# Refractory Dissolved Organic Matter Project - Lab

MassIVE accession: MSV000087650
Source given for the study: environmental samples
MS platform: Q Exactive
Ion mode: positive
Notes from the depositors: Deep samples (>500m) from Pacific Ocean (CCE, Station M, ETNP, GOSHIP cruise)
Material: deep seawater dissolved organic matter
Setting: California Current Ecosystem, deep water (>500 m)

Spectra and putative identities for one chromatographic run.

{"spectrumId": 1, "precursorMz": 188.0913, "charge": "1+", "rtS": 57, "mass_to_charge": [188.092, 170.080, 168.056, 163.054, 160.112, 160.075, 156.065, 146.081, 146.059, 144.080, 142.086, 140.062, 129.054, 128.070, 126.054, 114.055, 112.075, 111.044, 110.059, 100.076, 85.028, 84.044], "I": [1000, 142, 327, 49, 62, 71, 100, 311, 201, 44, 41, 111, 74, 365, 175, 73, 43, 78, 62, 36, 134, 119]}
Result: Fragments: 170.080 C8H12NO3+, 146.081 C6H12NO3+, 128.070 C6H10NO2+, 126.054 C6H8NO2+. Composition C8H14NO4+; not identified further.

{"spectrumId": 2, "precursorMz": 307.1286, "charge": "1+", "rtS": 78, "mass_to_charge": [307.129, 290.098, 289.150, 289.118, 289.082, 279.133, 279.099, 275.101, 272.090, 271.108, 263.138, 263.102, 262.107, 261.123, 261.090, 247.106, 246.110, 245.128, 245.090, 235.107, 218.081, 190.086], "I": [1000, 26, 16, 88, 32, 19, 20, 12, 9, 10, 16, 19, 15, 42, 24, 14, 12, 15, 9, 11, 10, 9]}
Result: Composition C15H19N2O5+; not identified further.

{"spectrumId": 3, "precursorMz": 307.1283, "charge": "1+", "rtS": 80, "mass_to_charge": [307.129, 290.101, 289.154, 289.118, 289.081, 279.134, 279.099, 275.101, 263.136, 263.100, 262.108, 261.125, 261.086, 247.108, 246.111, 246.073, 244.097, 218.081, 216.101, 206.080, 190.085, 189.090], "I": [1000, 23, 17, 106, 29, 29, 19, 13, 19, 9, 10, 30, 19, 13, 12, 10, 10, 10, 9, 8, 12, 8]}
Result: Main product ions: 290.101 C15H16NO5+, 289.118 C15H17N2O4+, 279.134 C14H19N2O4+, 275.101 C14H15N2O4+, 261.086 C13H13N2O4+, 246.111 C14H16NO3+. Composition C15H19N2O5+; not identified further.

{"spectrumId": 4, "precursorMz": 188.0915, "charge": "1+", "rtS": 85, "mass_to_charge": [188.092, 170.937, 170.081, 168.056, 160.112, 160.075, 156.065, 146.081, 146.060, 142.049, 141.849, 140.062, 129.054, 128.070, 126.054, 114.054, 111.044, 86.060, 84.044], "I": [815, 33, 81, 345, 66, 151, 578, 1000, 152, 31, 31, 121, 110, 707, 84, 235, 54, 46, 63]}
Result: Fragment formulas: 156.065 C7H10NO3+, 146.081 C6H12NO3+, 129.054 C6H9O3+, 128.070 C6H10NO2+, 126.054 C6H8NO2+, 114.054 C5H8NO2+. Composition C8H14NO4+; not identified further.

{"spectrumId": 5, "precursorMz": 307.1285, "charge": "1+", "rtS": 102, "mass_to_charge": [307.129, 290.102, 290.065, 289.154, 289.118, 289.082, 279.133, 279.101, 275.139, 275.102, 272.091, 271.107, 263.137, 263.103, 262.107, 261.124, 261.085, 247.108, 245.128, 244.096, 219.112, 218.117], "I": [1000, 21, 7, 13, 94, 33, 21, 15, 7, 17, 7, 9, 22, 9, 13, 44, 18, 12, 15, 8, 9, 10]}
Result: Peaks explained: 290.102 C15H16NO5+, 289.118 C15H17N2O4+, 279.133 C14H19N2O4+, 275.102 C14H15N2O4+, 261.085 C13H13N2O4+, 245.128 C14H17N2O2+. Composition C15H19N2O5+; not identified further.

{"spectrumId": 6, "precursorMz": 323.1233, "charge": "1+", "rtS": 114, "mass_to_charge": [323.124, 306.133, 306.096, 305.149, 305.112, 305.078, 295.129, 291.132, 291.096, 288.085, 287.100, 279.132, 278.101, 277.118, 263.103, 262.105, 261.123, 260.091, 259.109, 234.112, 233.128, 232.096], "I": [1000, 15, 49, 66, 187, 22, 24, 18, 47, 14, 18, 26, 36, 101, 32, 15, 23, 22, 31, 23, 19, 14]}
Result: Assigned ions: 306.096 C15H16NO6+, 305.112 C15H17N2O5+, 291.096 C14H15N2O5+, 279.132 C14H19N2O4+, 278.101 C14H16NO5+, 277.118 C14H17N2O4+. Composition C15H19N2O6+; not identified further.

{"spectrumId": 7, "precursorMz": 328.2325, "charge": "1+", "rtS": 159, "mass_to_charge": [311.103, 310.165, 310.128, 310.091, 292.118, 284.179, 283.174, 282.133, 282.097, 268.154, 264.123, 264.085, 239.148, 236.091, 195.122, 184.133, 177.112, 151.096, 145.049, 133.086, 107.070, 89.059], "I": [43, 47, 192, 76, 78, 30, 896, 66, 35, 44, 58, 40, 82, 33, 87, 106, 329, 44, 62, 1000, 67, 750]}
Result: Ion C14H34NO7+, likely [M+NH4]+ of C14H30O7; structure open.

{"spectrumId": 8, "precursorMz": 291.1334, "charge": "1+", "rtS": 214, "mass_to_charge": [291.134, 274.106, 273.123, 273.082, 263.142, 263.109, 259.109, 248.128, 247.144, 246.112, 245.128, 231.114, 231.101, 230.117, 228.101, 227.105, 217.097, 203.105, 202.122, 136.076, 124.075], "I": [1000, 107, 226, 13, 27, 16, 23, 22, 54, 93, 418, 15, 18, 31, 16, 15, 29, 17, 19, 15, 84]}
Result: Fragments: 274.106 C15H16NO4+, 245.128 C14H17N2O2+. Composition C15H19N2O4+; not identified further.

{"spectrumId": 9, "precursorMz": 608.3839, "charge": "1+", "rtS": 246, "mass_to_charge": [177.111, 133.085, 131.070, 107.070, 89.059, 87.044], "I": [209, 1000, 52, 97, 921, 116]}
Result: [M+NH4]+ of C26H54O14: HO-PEG13-OH, OCCOCCOCCOCCOCCOCCOCCOCCOCCOCCOCCOCCOCCO.
Structure candidates for C26H54O14 [M+NH4]+, most likely first: HO-PEG13-OH, OCCOCCOCCOCCOCCOCCOCCOCCOCCOCCOCCOCCOCCO, p=0.97 | something else, p=0.03

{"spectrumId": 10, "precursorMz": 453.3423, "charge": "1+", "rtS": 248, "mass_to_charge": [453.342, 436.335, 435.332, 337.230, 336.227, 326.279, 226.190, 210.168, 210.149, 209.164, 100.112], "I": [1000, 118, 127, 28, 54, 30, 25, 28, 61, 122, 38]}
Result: Assigned ions: 435.332 C24H43N4O3+, 336.227 C18H30N3O3+, 326.279 C18H36N3O2+, 210.149 C12H20NO2+, 209.164 C12H21N2O+, 100.112 C6H14N+. Composition C24H45N4O4+; not identified further.

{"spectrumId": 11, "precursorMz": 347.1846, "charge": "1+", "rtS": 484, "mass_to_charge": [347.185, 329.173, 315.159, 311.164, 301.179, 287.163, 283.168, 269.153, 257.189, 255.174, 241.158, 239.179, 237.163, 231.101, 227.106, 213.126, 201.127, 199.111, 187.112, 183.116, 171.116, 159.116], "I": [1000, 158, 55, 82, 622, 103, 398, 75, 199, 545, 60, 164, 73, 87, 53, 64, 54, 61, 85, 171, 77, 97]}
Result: Fragments: 301.179 C19H25O3+, 283.168 C19H23O2+, 255.174 C18H23O+. Ion C20H27O5+, likely [M+H]+ of C20H26O5; structure open.

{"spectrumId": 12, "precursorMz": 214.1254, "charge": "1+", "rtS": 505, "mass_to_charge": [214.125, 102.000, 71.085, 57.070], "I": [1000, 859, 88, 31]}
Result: Peaks explained: 102.000 C3H4NOS+, 71.085 C5H11+. [M+H]+ of C11H19NOS: Octhilinone, CCCCCCCCn1sccc1=O.
Structure candidates for C11H19NOS [M+H]+, most likely first: Octhilinone, CCCCCCCCn1sccc1=O, p=0.97 | something else, p=0.03

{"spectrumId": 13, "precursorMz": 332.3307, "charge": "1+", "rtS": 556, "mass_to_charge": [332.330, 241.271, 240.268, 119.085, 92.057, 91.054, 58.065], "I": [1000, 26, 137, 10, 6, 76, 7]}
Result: Peaks explained: 240.268 C16H34N+, 119.085 C9H11+, 91.054 C7H7+, 58.065 C3H8N+. Composition C23H42N+; not identified further. Class: Benzene and substituted derivatives.

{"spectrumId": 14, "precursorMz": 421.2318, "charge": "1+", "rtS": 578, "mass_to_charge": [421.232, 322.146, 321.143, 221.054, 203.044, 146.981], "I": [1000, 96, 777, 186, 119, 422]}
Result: Ion C18H39NaO7P+, likely [M+Na]+ of C18H39O7P; structure open.
Structure candidates for C18H39O7P [M+Na]+, most likely first: Tri(butoxyethyl)phosphate, CCCCOCCOP(=O)(OCCOCCCC)OCCOCCCC, p=0.17 | something else, p=0.83

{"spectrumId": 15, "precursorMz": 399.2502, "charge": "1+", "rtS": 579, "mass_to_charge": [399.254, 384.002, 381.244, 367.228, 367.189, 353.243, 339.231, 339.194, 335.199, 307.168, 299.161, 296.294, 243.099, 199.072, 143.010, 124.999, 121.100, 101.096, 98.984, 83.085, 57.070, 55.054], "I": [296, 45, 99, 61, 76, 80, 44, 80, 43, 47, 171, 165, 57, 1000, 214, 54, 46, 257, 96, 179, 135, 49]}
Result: Fragments: 299.161 C12H28O6P+, 199.072 C6H16O5P+, 143.010 C2H8O5P+, 101.096 C6H13O+, 83.085 C6H11+, 57.070 C4H9+. [M+H]+ of C18H39O7P. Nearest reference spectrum Tri(butoxyethyl)phosphate, CCCCOCCOP(=O)(OCCOCCCC)OCCOCCCC; the fit is partial, so an isomer is as likely.

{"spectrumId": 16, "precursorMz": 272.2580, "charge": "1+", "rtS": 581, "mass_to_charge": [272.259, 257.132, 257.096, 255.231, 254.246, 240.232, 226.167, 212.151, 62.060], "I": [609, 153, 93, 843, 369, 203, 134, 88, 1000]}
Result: Fragments: 255.231 C16H31O2+, 254.246 C16H32NO+, 240.232 C15H30NO+, 62.060 C2H8NO+. Fragments are those of a N-acylethanolamine. Mass fits NAE 14:0, C16H33NO2, as [M+H]+.

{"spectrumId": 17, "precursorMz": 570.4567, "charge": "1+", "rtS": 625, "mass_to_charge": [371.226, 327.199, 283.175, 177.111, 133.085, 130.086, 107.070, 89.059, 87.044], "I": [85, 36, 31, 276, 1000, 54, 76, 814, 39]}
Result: Main product ions: 177.111 C8H17O4+, 133.085 C6H13O3+, 89.059 C4H9O2+. Ion C29H64NO9+, likely [M+NH4]+ of C29H60O9; structure open.
Structure candidates for C29H60O9 [M+NH4]+, most likely first: CCCCCCCCCCCC(C)OCCOCCOCCOCCOCCOCCOCCOCCO, p=0.26 | CCCCCCCCCCCCCOCCOCCOCCOCCOCCOCCOCCOCCO, p=0.14 | CCCCCCCCCCC(CC)OCCOCCOCCOCCOCCOCCOCCOCCO (in silico), p=0.04 | CCCCCCC(CCCCCC)OCCOCCOCCOCCOCCOCCOCCOCCO (in silico), p=0.03 | something else, p=0.53

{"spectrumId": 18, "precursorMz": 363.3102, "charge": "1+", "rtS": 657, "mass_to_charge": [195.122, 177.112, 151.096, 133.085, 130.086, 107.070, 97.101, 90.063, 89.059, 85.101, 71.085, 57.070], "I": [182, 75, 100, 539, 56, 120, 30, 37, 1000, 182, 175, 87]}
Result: [M+H]+ of C20H42O5: 3,6,9,12-Tetraoxatetracosan-1-ol, CCCCCCCCCCCCOCCOCCOCCOCCO, or an isomer much like it.
Structure candidates for C20H42O5 [M+H]+, most likely first: 3,6,9,12-Tetraoxatetracosan-1-ol, CCCCCCCCCCCCOCCOCCOCCOCCO, p=0.43 | something else, p=0.57

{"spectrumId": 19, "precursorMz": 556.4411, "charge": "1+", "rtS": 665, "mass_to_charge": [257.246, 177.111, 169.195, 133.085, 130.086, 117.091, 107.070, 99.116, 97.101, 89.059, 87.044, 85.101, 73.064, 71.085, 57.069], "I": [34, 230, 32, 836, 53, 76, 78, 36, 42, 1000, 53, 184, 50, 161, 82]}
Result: Main product ions: 177.111 C8H17O4+, 133.085 C6H13O3+, 89.059 C4H9O2+. Composition C28H62NO9+; not identified further. Class: Organooxygen compounds.

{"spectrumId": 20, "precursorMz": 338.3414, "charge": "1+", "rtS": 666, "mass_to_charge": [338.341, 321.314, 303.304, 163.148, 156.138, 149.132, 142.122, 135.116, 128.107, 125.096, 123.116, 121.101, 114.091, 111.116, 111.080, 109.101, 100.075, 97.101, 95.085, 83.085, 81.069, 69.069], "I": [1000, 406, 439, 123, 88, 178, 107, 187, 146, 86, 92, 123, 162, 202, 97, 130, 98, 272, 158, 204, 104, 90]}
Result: Main product ions: 321.314 C22H41O+, 303.304 C22H39+, 97.101 C7H13+, 83.085 C6H11+. Ion C22H44NO+, likely [M+H]+ of C22H43NO; structure open.
